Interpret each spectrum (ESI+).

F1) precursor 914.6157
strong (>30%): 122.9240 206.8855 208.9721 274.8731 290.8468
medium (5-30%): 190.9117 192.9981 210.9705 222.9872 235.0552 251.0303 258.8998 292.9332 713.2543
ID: No annotation. RT 1.6 min.

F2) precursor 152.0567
strong (>30%): 110.0346 [C4H4N3O+ (loss of CH2N2)] 128.0452 152.0566 [precursor]
medium (5-30%): 134.0464 [C5H4N5+ (loss of H2O)] 135.0298 [C5H3N4O+ (loss of NH3)]
ID: The ion is C5H6N5O+. (p = 1.00). RT 1.7 min.

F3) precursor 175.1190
strong (>30%): 116.0701 [C5H10NO2+ (loss of CH5N3)] 130.0970 [C5H12N3O+ (loss of CH3NO)]
medium (5-30%): 84.0802 [C5H10N+ (loss of CH5N3O2)] 88.0752 [C4H10NO+ (loss of C2H5N3O)] 97.0755 [C5H9N2+ (loss of CH6N2O2)] 98.0595 [C5H8NO+ (loss of CH7N3O)] 112.0864 [C5H10N3+ (loss of CH5NO2)] 158.0920 [C6H12N3O2+ (loss of NH3)]
weak (<5%): 175.1185 [precursor]
ID: C6H14N4O2, seen as [M+H]+; assigned to Arginine, NC(N)=NCCCC(N)C(=O)O. Likely class: Carboxylic acids and derivatives. (p = 0.91). RT 1.6 min.
Ranked candidates for C6H14N4O2 [M+H]+: Arginine, NC(N)=NCCCC(N)C(=O)O, p=0.91; none of these, p=0.09

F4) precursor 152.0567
strong (>30%): 110.0346 [C4H4N3O+ (loss of CH2N2)] 128.0453 135.0299 [C5H3N4O+ (loss of NH3)] 152.0567 [precursor]
medium (5-30%): 109.0507 [C4H5N4+ (loss of HNCO)]
ID: The ion is C5H6N5O+. Likely class: Imidazopyrimidines. (p = 1.00). RT 1.8 min.

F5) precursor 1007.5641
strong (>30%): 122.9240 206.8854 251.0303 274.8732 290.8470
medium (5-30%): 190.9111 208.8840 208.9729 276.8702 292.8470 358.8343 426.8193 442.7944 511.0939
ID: No annotation. RT 1.6 min.

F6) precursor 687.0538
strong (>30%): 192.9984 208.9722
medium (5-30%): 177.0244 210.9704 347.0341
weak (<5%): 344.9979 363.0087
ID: Not annotated. RT 1.7 min.

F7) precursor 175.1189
strong (>30%): 116.0701 [C5H10NO2+ (loss of CH5N3)] 130.0970 [C5H12N3O+ (loss of CH3NO)]
medium (5-30%): 88.0754 [C4H10NO+ (loss of C2H5N3O)] 97.0755 [C5H9N2+ (loss of CH6N2O2)] 98.0597 [C5H8NO+ (loss of CH7N3O)] 112.0864 [C5H10N3+ (loss of CH5NO2)] 115.0861 [C5H11N2O+ (loss of CH4N2O)] 158.0918 [C6H12N3O2+ (loss of NH3)]
weak (<5%): 84.0809 [C5H10N+ (loss of CH5N3O2)] 175.1180 [precursor]
ID: C6H14N4O2, seen as [M+H]+; assigned to Arginine, NC(N)=NCCCC(N)C(=O)O. Likely class: Carboxylic acids and derivatives. (p = 0.91). RT 1.7 min.
Ranked candidates for C6H14N4O2 [M+H]+: Arginine, NC(N)=NCCCC(N)C(=O)O, p=0.91; none of these, p=0.09

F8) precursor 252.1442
strong (>30%): 118.0856 [C5H12NO2+ (loss of C5H10O4)] 252.1441 [precursor]
medium (5-30%): 87.0435 [C4H7O2+ (loss of C6H15NO4)] 89.0228 [C3H5O3+ (loss of C7H17NO3)] 100.0751 [C5H10NO+ (loss of C5H12O5)] 101.0227 [C4H5O3+ (loss of C6H17NO3)]
weak (<5%): 190.1436 [C9H20NO3+ (loss of CH2O3)]
ID: Tentative composition C10H22NO6+. (p = 0.60). RT 1.8 min.

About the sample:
Organism or sample type: Sorghum bicolor
Instrument: Orbitrap Fusion
Material: root
Strain: accession PI56
Method: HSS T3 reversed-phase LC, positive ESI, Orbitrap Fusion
Study: Sorghum Root Metabolomics
